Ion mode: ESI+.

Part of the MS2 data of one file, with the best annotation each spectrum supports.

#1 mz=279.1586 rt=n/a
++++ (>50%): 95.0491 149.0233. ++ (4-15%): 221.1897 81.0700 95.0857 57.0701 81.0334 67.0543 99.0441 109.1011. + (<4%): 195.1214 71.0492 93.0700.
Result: Main product ions: 149.0233 C8H5O3+, 95.0857 C7H11+, 95.0491 C6H7O+, 81.0700 C6H9+, 81.0334 C5H5O+, 57.0701 C4H9+. Ion C16H23O4+, likely [M+H]+ of C16H22O4; structure open. Class: Benzene and substituted derivatives. Confidence 0.95.
Structure candidates for C16H22O4 [M+H]+, most likely first: Dibutyl phthalate, CCCCOC(=O)c1ccccc1C(=O)OCCCC: 12%; Diisobutyl phthalate, CC(C)COC(=O)c1ccccc1C(=O)OCC(C)C: 4%; Dibutyl terephthalate, CCCCOC(=O)c1ccc(C(=O)OCCCC)cc1: 4%; something else: 80%

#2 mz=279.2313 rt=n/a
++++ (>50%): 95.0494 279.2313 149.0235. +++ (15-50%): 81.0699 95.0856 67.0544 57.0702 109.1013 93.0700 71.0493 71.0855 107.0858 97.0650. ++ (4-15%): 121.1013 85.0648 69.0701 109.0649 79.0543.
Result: Main product ions: 95.0856 C7H11+, 95.0494 C6H7O+, 81.0699 C6H9+, 67.0544 C5H7+. The ion is C18H31O2+. Confidence 0.99.

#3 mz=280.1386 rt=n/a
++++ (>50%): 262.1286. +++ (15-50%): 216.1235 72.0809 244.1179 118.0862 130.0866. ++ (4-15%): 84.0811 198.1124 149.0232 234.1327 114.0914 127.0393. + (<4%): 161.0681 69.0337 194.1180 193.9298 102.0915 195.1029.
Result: Fragment formulas: 262.1286 C11H20NO6+, 216.1235 C10H18NO4+, 72.0809 C4H10N+. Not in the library, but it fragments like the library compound (CC(C)(C)C(N)C(=O)OCC(=O)C(O)C(O)C(O)CO) offset by -14.0157 = -CH2. Formula C11H21NO7, [M+H]+. The scaffold is a hypothesis.

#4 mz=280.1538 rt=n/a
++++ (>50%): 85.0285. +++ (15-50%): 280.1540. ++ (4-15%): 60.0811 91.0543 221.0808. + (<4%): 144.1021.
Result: The precursor loses C3H9N (trimethylamine) to 221.0808. Marker ions: 91.0543 benzyl/tropylium, 85.0285 acylcarnitine marker, 60.0811 protonated trimethylamine. Phenylacetyl-carnitine, C15H22NO4, [M]+, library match (level 2). SMILES C[N+](C)(C)CC(CC(=O)O)OC(=O)Cc1ccccc1

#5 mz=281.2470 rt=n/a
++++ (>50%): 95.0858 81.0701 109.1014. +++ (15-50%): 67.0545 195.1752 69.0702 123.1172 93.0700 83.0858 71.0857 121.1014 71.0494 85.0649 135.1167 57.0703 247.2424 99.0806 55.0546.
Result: Fragment formulas: 195.1752 C13H23O+, 109.1014 C8H13+, 95.0858 C7H11+, 81.0701 C6H9+, 69.0702 C5H9+, 67.0545 C5H7+. The ion is C18H33O2+. Class: Fatty Acyls. Confidence 1.00.

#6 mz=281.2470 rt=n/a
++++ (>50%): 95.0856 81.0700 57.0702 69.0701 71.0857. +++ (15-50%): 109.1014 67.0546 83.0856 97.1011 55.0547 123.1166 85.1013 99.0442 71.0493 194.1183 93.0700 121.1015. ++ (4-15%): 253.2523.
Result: Main product ions: 95.0856 C7H11+, 81.0700 C6H9+. The ion is C18H33O2+. Class: Fatty Acyls. Confidence 1.00.

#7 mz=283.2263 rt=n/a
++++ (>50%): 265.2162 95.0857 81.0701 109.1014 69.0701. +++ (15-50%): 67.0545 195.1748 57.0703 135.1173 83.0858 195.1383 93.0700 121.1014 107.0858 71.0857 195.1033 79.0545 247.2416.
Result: Peaks explained: 265.2162 C17H29O2+, 109.1014 C8H13+, 95.0857 C7H11+, 81.0701 C6H9+, 69.0701 C5H9+, 67.0545 C5H7+. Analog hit: FA 16:1 | [M+H-H2O]+ | delta +46.0055 | +CH2O2. That gives C17H31O3+. The link is tentative.

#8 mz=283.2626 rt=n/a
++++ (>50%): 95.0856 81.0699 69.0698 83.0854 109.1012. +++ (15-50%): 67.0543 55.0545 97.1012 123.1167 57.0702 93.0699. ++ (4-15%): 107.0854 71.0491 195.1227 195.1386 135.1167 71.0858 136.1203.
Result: Fragment formulas: 95.0856 C7H11+, 81.0699 C6H9+, 69.0698 C5H9+. Ion C18H35O2+, likely [M+H]+ of C18H34O2; structure open. Confidence 0.77.

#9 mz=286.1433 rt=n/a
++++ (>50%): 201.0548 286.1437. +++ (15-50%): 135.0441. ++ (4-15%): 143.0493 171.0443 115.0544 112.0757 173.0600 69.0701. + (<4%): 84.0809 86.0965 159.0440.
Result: Peaks explained: 201.0548 C12H9O3+, 171.0443 C11H7O2+, 143.0493 C10H7O+, 135.0441 C8H7O2+, 115.0544 C9H7+, 112.0757 C6H10NO+. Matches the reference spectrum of Piperine. Formula C17H19NO3, ion [M+H]+, structure O=C(C=CC=Cc1ccc2c(c1)OCO2)N1CCCCC1. Class: Alkaloids and derivatives.

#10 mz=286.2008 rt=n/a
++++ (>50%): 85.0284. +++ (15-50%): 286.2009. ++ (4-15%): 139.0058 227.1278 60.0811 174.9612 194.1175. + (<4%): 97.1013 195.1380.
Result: Fragment formulas: 227.1278 C12H19O4+, 85.0284 C4H5O2+, 60.0811 C3H10N+. The ion is C15H28NO4+. Class: Fatty Acyls. Confidence 1.00.

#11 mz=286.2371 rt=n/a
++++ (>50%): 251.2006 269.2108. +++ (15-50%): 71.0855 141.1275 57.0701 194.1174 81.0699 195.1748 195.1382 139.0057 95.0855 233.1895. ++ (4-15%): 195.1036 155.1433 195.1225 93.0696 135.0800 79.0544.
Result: Fragment formulas: 269.2108 C16H29O3+, 251.2006 C16H27O2+. The ion is C16H32NO3+. Confidence 1.00.

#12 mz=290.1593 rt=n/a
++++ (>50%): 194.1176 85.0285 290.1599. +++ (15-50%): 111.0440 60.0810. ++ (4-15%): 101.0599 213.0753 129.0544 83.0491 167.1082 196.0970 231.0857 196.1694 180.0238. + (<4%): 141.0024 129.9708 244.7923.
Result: Fragments: 194.1176 C11H16NO2+, 111.0440 C6H7O2+, 85.0285 C4H5O2+, 60.0810 C3H10N+. Fragments are those of a acylcarnitine. Mass fits CAR 6:1;O2, C13H23NO6, as [M+H]+.

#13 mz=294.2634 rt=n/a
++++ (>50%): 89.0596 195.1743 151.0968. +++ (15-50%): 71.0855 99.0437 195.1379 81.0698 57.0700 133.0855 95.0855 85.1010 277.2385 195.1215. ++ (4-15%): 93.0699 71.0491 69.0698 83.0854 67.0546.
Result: Fragments: 195.1743 C13H23O+, 151.0968 C6H15O4+, 71.0855 C5H11+. Ion C15H36NO4+, likely [M+NH4]+ of C15H32O4; structure open. Class: Organooxygen compounds. Confidence 0.92.
Structure candidates for C15H32O4 [M+NH4]+, most likely first: 2-[2-(2-nonoxyethoxy)ethoxy]ethanol, CCCCCCCCCOCCOCCOCCO: 44%; 2-[2-[2-(6-methyloctoxy)ethoxy]ethoxy]ethanol, CCC(C)CCCCCOCCOCCOCCO: 3%; something else: 53%

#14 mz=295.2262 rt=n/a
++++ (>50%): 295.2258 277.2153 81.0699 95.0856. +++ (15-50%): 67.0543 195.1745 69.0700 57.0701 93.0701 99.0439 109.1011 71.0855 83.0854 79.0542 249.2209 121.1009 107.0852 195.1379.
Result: Peaks explained: 277.2153 C18H29O2+, 195.1745 C13H23O+, 95.0856 C7H11+, 81.0699 C6H9+, 69.0700 C5H9+, 67.0543 C5H7+. The ion is C18H31O3+. Confidence 1.00.

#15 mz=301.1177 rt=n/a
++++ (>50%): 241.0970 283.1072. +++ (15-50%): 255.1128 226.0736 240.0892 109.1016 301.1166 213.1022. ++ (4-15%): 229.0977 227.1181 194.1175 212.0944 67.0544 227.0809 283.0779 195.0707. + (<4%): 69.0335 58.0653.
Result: Main product ions: 283.1072 C16H15N2O3+, 255.1128 C15H15N2O2+, 241.0970 C14H13N2O2+, 109.1016 C8H13+. Ion C16H17N2O4+, likely [M+H]+ of C16H16N2O4; structure open. Confidence 0.91.
Structure candidates for C16H16N2O4 [M+H]+, most likely first: C=CC1=C(C)C(=CC2=NC(=O)C(CCC(=O)O)=C2C)NC1=O: 16%; something else: 84%

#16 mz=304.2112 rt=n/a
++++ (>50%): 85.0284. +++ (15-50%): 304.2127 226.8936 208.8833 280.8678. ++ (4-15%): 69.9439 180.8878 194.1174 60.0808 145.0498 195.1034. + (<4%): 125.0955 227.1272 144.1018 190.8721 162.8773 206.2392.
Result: Assigned ions: 85.0284 C4H5O2+, 60.0808 C3H10N+. [M+H]+ of CAR 8:0;O, C15H29NO5 (rule-based lipid annotation).

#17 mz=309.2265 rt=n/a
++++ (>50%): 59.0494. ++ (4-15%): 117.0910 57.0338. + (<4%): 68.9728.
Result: Ion C15H33O6+, likely [M+H]+ of C15H32O6; structure open. Class: Organooxygen compounds. Confidence 1.00.
Structure candidates for C15H32O6 [M+H]+, most likely first: PPG (5), CC(O)COC(C)COC(C)COC(C)COC(C)CO: 28%; CC(O)COCC(C)OC(C)COCC(C)OC(C)CO: 8%; CC(O)COC(C)COCC(C)OCC(C)OCC(C)O: 4%; OCCCOCCCOCCCOCCCOCCCO: 3%; something else: 57%

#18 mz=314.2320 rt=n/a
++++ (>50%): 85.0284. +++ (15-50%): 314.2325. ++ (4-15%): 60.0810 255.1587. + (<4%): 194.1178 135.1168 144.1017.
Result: Main product ions: 255.1587 C14H23O4+, 85.0284 C4H5O2+, 60.0810 C3H10N+. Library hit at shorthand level: CAR 10:1 | C17H32NO4 | [M]+. Belongs to acylcarnitine.

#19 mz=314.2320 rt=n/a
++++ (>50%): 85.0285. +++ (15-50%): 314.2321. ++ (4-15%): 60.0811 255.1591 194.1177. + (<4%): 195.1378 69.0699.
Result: Fragment formulas: 255.1591 C14H23O4+, 85.0285 C4H5O2+, 60.0811 C3H10N+. Lipid: CAR 10:1 (C17H31NO4, [M+H]+). Double-bond position and branching are not determined.

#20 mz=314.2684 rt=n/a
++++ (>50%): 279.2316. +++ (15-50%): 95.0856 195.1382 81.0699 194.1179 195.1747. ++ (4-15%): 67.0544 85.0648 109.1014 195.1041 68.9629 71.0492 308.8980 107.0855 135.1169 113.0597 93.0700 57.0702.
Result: Main product ions: 279.2316 C18H31O2+, 195.1747 C13H23O+, 95.0856 C7H11+, 81.0699 C6H9+. Ion C18H36NO3+, likely [M+NH4]+ of C18H32O3; structure open. Confidence 0.93.

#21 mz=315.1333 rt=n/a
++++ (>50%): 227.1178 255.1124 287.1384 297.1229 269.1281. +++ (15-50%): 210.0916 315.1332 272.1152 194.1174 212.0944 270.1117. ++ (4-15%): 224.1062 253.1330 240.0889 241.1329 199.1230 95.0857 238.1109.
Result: Main product ions: 287.1384 C16H19N2O3+, 255.1124 C15H15N2O2+, 227.1178 C14H15N2O+. Ion C17H19N2O4+, likely [M+H]+ of C17H18N2O4; structure open. Class: Tetrapyrroles and derivatives. Confidence 0.95.
Structure candidates for C17H18N2O4 [M+H]+, most likely first: C=CC1=C(C)C(=O)NC1=Cc1[nH]c(C=O)c(CCC(=O)O)c1C: 18%; C=CC1=C(C)C(=Cc2[nH]c(C=O)c(CCC(=O)O)c2C)NC1=O: 9%; something else: 73%

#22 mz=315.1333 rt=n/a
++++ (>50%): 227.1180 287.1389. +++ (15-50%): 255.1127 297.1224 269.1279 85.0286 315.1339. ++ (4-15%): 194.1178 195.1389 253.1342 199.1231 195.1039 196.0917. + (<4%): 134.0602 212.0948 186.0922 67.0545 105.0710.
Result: Main product ions: 287.1389 C16H19N2O3+, 227.1180 C14H15N2O+. Ion C17H19N2O4+, likely [M+H]+ of C17H18N2O4; structure open. Confidence 0.79.
Structure candidates for C17H18N2O4 [M+H]+, most likely first: C=CC1=C(C)C(=O)NC1=Cc1[nH]c(C=O)c(CCC(=O)O)c1C: 27%; C=CC1=C(C)C(=Cc2[nH]c(C=O)c(CCC(=O)O)c2C)NC1=O: 6%; something else: 67%

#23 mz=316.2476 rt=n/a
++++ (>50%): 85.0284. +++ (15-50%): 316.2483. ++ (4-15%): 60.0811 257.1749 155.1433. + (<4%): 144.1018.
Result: Fragment formulas: 257.1749 C14H25O4+, 85.0284 C4H5O2+, 60.0811 C3H10N+. Lipid CAR 10:0 (C17H33NO4, [M+H]+), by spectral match. Branching and the place of the chain on the backbone are not determined. Class: acylcarnitine.

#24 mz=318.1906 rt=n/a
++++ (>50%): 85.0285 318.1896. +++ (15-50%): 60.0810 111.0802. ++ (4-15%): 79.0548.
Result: Fragment formulas: 111.0802 C7H11O+, 85.0285 C4H5O2+, 79.0548 C6H7+, 60.0810 C3H10N+. Ion C15H28NO6+, likely [M+H]+ of C15H27NO6; structure open. Class: Fatty Acyls. Confidence 0.97.

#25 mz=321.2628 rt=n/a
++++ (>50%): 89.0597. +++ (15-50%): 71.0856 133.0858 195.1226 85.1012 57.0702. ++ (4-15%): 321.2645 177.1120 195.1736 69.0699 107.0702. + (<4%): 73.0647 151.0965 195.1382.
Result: Peaks explained: 195.1226 C8H19O5+, 71.0856 C5H11+. Ion C17H37O5+, likely [M+H]+ of C17H36O5; structure open. Class: Organooxygen compounds. Confidence 0.98.
Structure candidates for C17H36O5 [M+H]+, most likely first: 2-[2-[2-(2-nonoxyethoxy)ethoxy]ethoxy]ethanol, CCCCCCCCCOCCOCCOCCOCCO: 30%; 2-[2-[2-[2-(7-methyloctoxy)ethoxy]ethoxy]ethoxy]ethanol, CC(C)CCCCCCOCCOCCOCCOCCO: 4%; something else: 66%

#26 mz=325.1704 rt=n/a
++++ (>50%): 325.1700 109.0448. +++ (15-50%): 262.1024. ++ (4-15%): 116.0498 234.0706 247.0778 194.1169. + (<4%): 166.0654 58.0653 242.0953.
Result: Marker ions: 109.0448 fluorobenzyl. C20H21FN2O, seen as [M+H]+. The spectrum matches Citalopram, CN(C)CCCC1(c2ccc(F)cc2)OCc2cc(C#N)ccc21 (MSI level 2). Belongs to Benzenoids / Benzene and substituted derivatives.

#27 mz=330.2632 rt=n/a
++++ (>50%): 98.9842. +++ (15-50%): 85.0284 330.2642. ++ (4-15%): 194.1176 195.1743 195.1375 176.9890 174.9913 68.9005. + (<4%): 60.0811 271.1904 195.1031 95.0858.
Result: Main product ions: 195.1743 C13H23O+, 85.0284 C4H5O2+. CAR 11:0, C18H35NO4, [M+H]+; acylcarnitine by its class-specific fragments.

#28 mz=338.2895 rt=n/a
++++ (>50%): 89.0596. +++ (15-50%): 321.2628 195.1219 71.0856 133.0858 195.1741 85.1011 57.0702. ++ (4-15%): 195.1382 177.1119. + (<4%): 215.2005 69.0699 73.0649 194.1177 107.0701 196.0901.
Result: Peaks explained: 321.2628 C17H37O5+, 195.1219 C8H19O5+. Ion C17H40NO5+, likely [M+NH4]+ of C17H36O5; structure open. Class: Organooxygen compounds. Confidence 0.97.
Structure candidates for C17H36O5 [M+NH4]+, most likely first: 2-[2-[2-(2-nonoxyethoxy)ethoxy]ethoxy]ethanol, CCCCCCCCCOCCOCCOCCOCCO: 29%; 2-[2-[2-[2-(7-methyloctoxy)ethoxy]ethoxy]ethoxy]ethanol, CC(C)CCCCCCOCCOCCOCCOCCO: 18%; 2-[2-[2-[2-(6-methyloctoxy)ethoxy]ethoxy]ethoxy]ethanol, CCC(C)CCCCCOCCOCCOCCOCCO: 9%; something else: 44%

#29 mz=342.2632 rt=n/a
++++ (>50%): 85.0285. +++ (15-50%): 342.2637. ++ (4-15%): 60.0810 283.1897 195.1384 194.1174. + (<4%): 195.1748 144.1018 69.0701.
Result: Main product ions: 85.0285 C4H5O2+, 60.0810 C3H10N+. Fragments are those of a acylcarnitine. Mass fits CAR 12:1, C19H35NO4, as [M+H]+.
